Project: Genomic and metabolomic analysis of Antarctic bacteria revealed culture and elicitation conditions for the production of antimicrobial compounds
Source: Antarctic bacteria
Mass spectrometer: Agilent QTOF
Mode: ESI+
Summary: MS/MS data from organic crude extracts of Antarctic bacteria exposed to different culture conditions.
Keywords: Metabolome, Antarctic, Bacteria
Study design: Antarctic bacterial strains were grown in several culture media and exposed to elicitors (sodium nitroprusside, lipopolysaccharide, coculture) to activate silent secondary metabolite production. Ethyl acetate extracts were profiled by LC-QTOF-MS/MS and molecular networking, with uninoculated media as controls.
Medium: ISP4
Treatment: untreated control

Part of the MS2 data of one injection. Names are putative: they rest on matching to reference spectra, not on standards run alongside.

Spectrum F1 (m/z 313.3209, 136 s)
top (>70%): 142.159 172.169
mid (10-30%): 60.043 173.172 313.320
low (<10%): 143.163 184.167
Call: Ion C19H41N2O+, likely [M+H]+ of C19H40N2O; structure open. Likely class: Carboxylic acids and derivatives.
Assigned peaks: 313.320 = C19H41N2O+ (precursor) | 172.169 = C10H22NO+ | 142.159 = C9H20N+ | 60.043 = C2H6NO+
Candidates for C19H40N2O [M+H]+, with the chance of each: CCCCCCCCNCCC(=O)NCCCCCCCC (in silico) (0.10) | none of these (0.90)

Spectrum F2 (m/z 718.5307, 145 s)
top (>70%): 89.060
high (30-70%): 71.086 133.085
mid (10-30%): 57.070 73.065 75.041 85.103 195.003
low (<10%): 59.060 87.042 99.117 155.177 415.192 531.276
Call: Ion C35H76NO13+, likely [M+NH4]+ of C35H72O13; structure open. Likely class: Organooxygen compounds.
Assigned peaks: 133.085 = C6H13O3+ | 99.117 = C7H15+ | 89.060 = C4H9O2+ | 73.065 = C4H9O+ | 71.086 = C5H11+ | 57.070 = C4H9+
Candidates for C35H72O13 [M+NH4]+, with the chance of each: CCCCCCCCCCCOCCOCCOCCOCCOCCOCCOCCOCCOCCOCCOCCOCCO (0.48) | none of these (0.52)

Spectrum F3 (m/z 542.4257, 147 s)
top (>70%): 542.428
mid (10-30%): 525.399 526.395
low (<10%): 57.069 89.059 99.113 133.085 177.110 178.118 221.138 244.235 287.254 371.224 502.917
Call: The ion is C27H60NO9+. Likely class: Organooxygen compounds.
Assigned peaks: 542.428 = C27H60NO9+ (precursor) | 526.395 = C26H56NO9+ (CH4 lost) | 525.399 = C27H57O9+ (NH3 lost) | 371.224 = C16H35O9+ | 221.138 = C10H21O5+ | 133.085 = C6H13O3+ | 89.059 = C4H9O2+ | 57.069 = C4H9+

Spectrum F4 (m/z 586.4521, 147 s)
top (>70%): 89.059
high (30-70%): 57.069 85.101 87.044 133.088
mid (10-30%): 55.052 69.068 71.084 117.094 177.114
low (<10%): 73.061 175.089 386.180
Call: The ion is C29H64NO10+. Likely class: Organooxygen compounds.
Assigned peaks: 89.059 = C4H9O2+ | 87.044 = C4H7O2+ | 85.101 = C6H13+ | 69.068 = C5H9+ | 57.069 = C4H9+

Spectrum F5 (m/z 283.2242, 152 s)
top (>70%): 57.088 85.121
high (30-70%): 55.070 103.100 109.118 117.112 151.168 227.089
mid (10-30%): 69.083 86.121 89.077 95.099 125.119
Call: No annotation.

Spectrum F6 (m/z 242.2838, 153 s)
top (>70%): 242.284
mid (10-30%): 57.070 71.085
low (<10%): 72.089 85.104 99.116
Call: The ion is C16H36N+.
Assigned peaks: 242.284 = C16H36N+ (precursor) | 99.116 = C7H15+ | 71.085 = C5H11+ | 57.070 = C4H9+

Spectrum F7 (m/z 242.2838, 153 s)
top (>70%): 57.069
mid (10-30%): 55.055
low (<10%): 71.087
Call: The ion is C16H36N+. Likely class: Organonitrogen compounds.
Assigned peaks: 71.087 = C5H11+ | 57.069 = C4H9+ | 55.055 = C4H7+

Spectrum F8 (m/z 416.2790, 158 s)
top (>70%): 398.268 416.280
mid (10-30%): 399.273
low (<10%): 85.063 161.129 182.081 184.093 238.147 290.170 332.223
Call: Ion C25H38NO4+, likely [M+H]+ of C25H37NO4; structure open. Likely class: Prenol lipids.
Assigned peaks: 416.280 = C25H38NO4+ (precursor) | 398.268 = C25H36NO3+ (H2O lost) | 332.223 = C20H30NO3+ (C5H8O lost) | 182.081 = C9H12NO3+ | 85.063 = C5H9O+
Candidates for C25H37NO4 [M+H]+, with the chance of each: Piericidin-A1-CD, CC=C(C)C(O)C(C)C=C(C)C=CCC(C)=CCc1[nH]c(OC)c(OC)c(=O)c1C (0.21) | CC=C(C)C(O)C(C)C=CC(C)=CCC(C)=CCc1[nH]c(OC)c(OC)c(=O)c1C (0.13) | COc1[nH]c(CC=C(C)CC=CC(C)=CC(C)C=C(C)C(C)O)c(C)c(=O)c1OC (0.13) | none of these (0.53)

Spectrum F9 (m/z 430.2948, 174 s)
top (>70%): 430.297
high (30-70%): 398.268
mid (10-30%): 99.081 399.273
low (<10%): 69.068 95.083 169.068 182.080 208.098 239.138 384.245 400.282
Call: Ion C26H40NO4+, likely [M+H]+ of C26H39NO4; structure open. Likely class: Prenol lipids.
Assigned peaks: 430.297 = C26H40NO4+ (precursor) | 400.282 = C25H38NO3+ (CH2O lost) | 398.268 = C25H36NO3+ (CH4O lost) | 208.098 = C11H14NO3+ | 182.080 = C9H12NO3+ | 99.081 = C6H11O+ | 69.068 = C5H9+
Candidates for C26H39NO4 [M+H]+, with the chance of each: Piericidin B, CC=C(C)C(OC)C(C)C=C(C)C=CCC(C)=CCc1nc(OC)c(OC)c(O)c1C (0.40) | none of these (0.60)

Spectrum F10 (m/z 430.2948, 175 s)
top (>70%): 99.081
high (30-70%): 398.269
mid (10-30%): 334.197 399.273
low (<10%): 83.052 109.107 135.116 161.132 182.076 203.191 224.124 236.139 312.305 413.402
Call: Ion C26H40NO4+, likely [M+H]+ of C26H39NO4; structure open. Likely class: Prenol lipids.
Assigned peaks: 398.269 = C25H36NO3+ (CH4O lost) | 334.197 = C19H28NO4+ (C7H12 lost) | 161.132 = C12H17+ | 135.116 = C10H15+ | 99.081 = C6H11O+
Candidates for C26H39NO4 [M+H]+, with the chance of each: Piericidin B, CC=C(C)C(OC)C(C)C=C(C)C=CCC(C)=CCc1nc(OC)c(OC)c(O)c1C (0.40) | none of these (0.60)

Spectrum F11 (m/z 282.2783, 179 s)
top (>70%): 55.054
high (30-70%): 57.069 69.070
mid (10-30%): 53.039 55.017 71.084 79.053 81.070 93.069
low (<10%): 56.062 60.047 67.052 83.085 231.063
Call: The ion is C18H36NO+. Likely class: Fatty Acyls.
Assigned peaks: 93.069 = C7H9+ | 83.085 = C6H11+ | 81.070 = C6H9+ | 79.053 = C6H7+ | 71.084 = C5H11+ | 69.070 = C5H9+ | 57.069 = C4H9+ | 55.054 = C4H7+ | 55.017 = C3H3O+ | 53.039 = C4H5+

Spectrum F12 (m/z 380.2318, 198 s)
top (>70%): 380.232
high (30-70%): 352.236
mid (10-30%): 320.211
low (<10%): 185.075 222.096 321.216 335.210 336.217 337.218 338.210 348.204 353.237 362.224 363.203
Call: Ion C23H30N3O2+, likely [M+H]+ of C23H29N3O2; structure open.
Assigned peaks: 380.232 = C23H30N3O2+ (precursor) | 363.203 = C23H27N2O2+ (NH3 lost) | 362.224 = C23H28N3O+ (H2O lost) | 352.236 = C22H30N3O+ (CO lost) | 348.204 = C22H26N3O+ (CH4O lost) | 338.210 = C22H28NO2+ (CH2N2 lost) | 335.210 = C22H27N2O+ (CH3NO lost) | 320.211 = C21H26N3+ (C2H4O2 lost)

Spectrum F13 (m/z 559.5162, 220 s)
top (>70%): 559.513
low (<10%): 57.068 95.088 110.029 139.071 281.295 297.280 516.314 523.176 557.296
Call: Ion C34H68N2NaO2+, likely [M+Na]+ of C34H68N2O2; structure open. This ion alone may not settle the call.
Assigned peaks: 559.513 = C34H68N2NaO2+ (precursor) | 297.280 = C19H37O2+ | 281.295 = C18H37N2+ | 139.071 = C6H12NaO2+ | 57.068 = C4H9+

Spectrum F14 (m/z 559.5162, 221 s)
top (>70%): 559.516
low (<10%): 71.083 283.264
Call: Ion C34H68N2NaO2+, likely [M+Na]+ of C34H68N2O2; structure open. This ion alone may not settle the call.
Assigned peaks: 559.516 = C34H68N2NaO2+ (precursor) | 283.264 = C18H35O2+

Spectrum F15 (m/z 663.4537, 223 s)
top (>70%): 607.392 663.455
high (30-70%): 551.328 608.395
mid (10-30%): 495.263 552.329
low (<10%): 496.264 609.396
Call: [M+H]+ of Tris(2,4-di-tert-butylphenyl)phosphate (C42H63O4P); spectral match. c1cc(OP(=O)(Oc2ccc(C(C)(C)C)cc2C(C)(C)C)Oc2ccc(C(C)(C)C)cc2C(C)(C)C)c(C(C)(C)C)cc1C(C)(C)C.
Assigned peaks: 663.455 = C42H64O4P+ (precursor) | 607.392 = C38H56O4P+ (C4H8 lost) | 551.328 = C34H48O4P+ | 495.263 = C30H40O4P+

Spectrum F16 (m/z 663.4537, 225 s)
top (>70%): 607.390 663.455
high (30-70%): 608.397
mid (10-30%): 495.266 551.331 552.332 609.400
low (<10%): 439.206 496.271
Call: [M+H]+ of Tris(2,4-di-tert-butylphenyl)phosphate (C42H63O4P); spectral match. CC(C)(C)c1ccc(OP(=O)(Oc2ccc(C(C)(C)C)cc2C(C)(C)C)Oc2ccc(C(C)(C)C)cc2C(C)(C)C)c(C(C)(C)C)c1. (Organic phosphoric acids and derivatives).
Assigned peaks: 663.455 = C42H64O4P+ (precursor) | 607.390 = C38H56O4P+ (C4H8 lost) | 551.331 = C34H48O4P+ | 495.266 = C30H40O4P+ | 439.206 = C26H32O4P+

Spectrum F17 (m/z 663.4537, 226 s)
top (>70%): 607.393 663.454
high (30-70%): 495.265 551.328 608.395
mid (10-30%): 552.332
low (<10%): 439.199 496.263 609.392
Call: Level 3: C42H63O4P | [M+H]+ | Tris(2,4-di-tert-butylphenyl)phosphate or isomer | CC(C)(C)c1ccc(OP(=O)(Oc2ccc(C(C)(C)C)cc2C(C)(C)C)Oc2ccc(C(C)(C)C)cc2C(C)(C)C)c(C(C)(C)C)c1.
Assigned peaks: 663.454 = C42H64O4P+ (precursor) | 607.393 = C38H56O4P+ (C4H8 lost) | 551.328 = C34H48O4P+ | 495.265 = C30H40O4P+ | 439.199 = C26H32O4P+

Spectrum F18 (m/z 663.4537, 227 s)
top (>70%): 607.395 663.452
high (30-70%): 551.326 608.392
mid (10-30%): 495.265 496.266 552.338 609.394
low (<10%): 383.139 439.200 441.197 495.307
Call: Level 2: Tris(2,4-di-tert-butylphenyl)phosphate | C42H63O4P | [M+H]+ | CC(C)(C)c1ccc(OP(=O)(Oc2ccc(C(C)(C)C)cc2C(C)(C)C)Oc2ccc(C(C)(C)C)cc2C(C)(C)C)c(C(C)(C)C)c1.
Assigned peaks: 663.452 = C42H64O4P+ (precursor) | 607.395 = C38H56O4P+ (C4H8 lost) | 551.326 = C34H48O4P+ | 495.265 = C30H40O4P+ | 439.200 = C26H32O4P+ | 383.139 = C22H24O4P+

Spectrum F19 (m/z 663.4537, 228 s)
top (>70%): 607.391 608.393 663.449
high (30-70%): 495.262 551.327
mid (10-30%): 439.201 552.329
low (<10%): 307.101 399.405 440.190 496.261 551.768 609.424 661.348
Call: C42H63O4P, [M+H]+: Tris(2,4-di-tert-butylphenyl)phosphate or an isomer (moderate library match). c1(C(C)(C)C)ccc(OP(=O)(Oc2ccc(C(C)(C)C)cc2C(C)(C)C)Oc2ccc(C(C)(C)C)cc2C(C)(C)C)c(C(C)(C)C)c1. Class: Organic acids and derivatives / Organic phosphoric acids and derivatives.
Assigned peaks: 663.449 = C42H64O4P+ (precursor) | 607.391 = C38H56O4P+ (C4H8 lost) | 551.327 = C34H48O4P+ | 439.201 = C26H32O4P+

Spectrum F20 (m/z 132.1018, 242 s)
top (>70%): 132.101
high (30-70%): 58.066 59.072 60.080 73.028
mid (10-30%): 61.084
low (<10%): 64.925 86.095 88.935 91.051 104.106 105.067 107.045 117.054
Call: The ion is C6H14NO2+.
Assigned peaks: 132.101 = C6H14NO2+ (precursor) | 104.106 = C5H14NO+ (CO lost) | 86.095 = C5H12N+ (CH2O2 lost) | 73.028 = C3H5O2+ (C3H9N lost) | 60.080 = C3H10N+ (C3H4O2 lost) | 58.066 = C3H8N+ (C3H6O2 lost)
Candidates for C6H13NO2 [M+H]+, with the chance of each: Beta-alanine betaine, C[N+](C)(C)CCC(=O)[O-] (0.52) | none of these (0.48)

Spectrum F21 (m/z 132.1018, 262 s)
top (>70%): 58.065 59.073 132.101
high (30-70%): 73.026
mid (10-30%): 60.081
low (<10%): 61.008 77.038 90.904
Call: The ion is C6H14NO2+. Likely class: Organonitrogen compounds.
Assigned peaks: 132.101 = C6H14NO2+ (precursor) | 60.081 = C3H10N+ (C3H4O2 lost) | 58.065 = C3H8N+ (C3H6O2 lost)
Candidates for C6H13NO2 [M+H]+, with the chance of each: Beta-alanine betaine, C[N+](C)(C)CCC(=O)[O-] (0.53) | none of these (0.47)

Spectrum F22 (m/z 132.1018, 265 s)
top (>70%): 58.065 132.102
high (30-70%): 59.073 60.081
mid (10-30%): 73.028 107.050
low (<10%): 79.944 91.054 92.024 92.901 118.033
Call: The ion is C6H14NO2+. Likely class: Organonitrogen compounds.
Assigned peaks: 132.102 = C6H14NO2+ (precursor) | 73.028 = C3H5O2+ (C3H9N lost) | 60.081 = C3H10N+ (C3H4O2 lost) | 58.065 = C3H8N+ (C3H6O2 lost)
Candidates for C6H13NO2 [M+H]+, with the chance of each: Beta-alanine betaine, C[N+](C)(C)CCC(=O)[O-] (0.52) | none of these (0.48)

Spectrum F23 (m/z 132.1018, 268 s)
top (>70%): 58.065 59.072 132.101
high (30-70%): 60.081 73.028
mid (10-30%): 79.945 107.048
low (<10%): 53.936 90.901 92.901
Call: The ion is C6H14NO2+.
Assigned peaks: 132.101 = C6H14NO2+ (precursor) | 73.028 = C3H5O2+ (C3H9N lost) | 60.081 = C3H10N+ (C3H4O2 lost) | 58.065 = C3H8N+ (C3H6O2 lost)
Candidates for C6H13NO2 [M+H]+, with the chance of each: Beta-alanine betaine, C[N+](C)(C)CCC(=O)[O-] (0.52) | none of these (0.48)
